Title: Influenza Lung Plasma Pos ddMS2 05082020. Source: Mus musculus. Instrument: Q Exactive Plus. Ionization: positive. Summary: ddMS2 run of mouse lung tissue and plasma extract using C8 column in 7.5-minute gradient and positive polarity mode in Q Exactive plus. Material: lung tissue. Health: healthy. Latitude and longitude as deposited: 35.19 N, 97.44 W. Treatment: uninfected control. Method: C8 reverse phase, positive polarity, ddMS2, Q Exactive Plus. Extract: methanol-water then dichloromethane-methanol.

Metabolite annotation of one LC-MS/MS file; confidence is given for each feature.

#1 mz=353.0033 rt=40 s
69.0341 = 96 "C4H5O+"; 97.0290 = 363 "C5H5O2+"; 98.9848 = 307 "H4O4P+"; 111.0446 = 313 "C6H7O2+"; 139.0394 = 1000 "C7H7O3+"; 157.0500 = 114; 219.0059 = 182; 237.0172 = 118;
334.9938 = 122 "C7H13O11P2+"; 353.0060 = 82 "C7H15O12P2+ (precursor)"
Interpretation: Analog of Fosfructose (O=P(O)(O)OCC1OC(O)(COP(=O)(O)O)C(O)C1O); mass difference +12.0000, +C. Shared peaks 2, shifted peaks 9. So [M+H]+ of C7H14O12P2. The link is tentative.

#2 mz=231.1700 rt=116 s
55.0550 = 93 "C4H7+"; 55.9353 = 54; 72.0816 = 1000 "C4H10N+"; 84.9606 = 57; 86.0065 = 77; 86.0973 = 71 "C5H12N+"; 128.0171 = 57; 128.9511 = 83;
185.0384 = 101; 231.1726 = 97 "C11H23N2O3+ (precursor)"
Interpretation: Likely formula C11H22N2O3 ([M+H]+, ion C11H23N2O3+). Class: Carboxylic acids and derivatives. Estimated probability 0.99.
Possible structures for C11H22N2O3 [M+H]+ (probability): ValylIsoleucine, CCC(C)C(NC(=O)C(N)C(C)C)C(=O)O (0.07); Valylleucine, CC(C)CC(NC(=O)C(N)C(C)C)C(=O)O (0.05); not listed (0.88)

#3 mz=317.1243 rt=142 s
159.0917 = 68 "C10H11N2+"; 196.0882 = 91 "C12H10N3+"; 198.1030 = 102 "C12H12N3+"; 212.0816 = 66; 214.0981 = 250 "C12H12N3O+"; 228.1138 = 301 "C13H14N3O+"; 274.1190 = 93 "C14H16N3O3+"; 285.0986 = 110 "C14H13N4O3+";
299.1144 = 1000 "C15H15N4O3+"; 317.1246 = 134 "C15H17N4O4+ (precursor)"
Interpretation: Likely formula C15H16N4O4 ([M+H]+, ion C15H17N4O4+). Class: Pteridines and derivatives. Estimated probability 0.94.
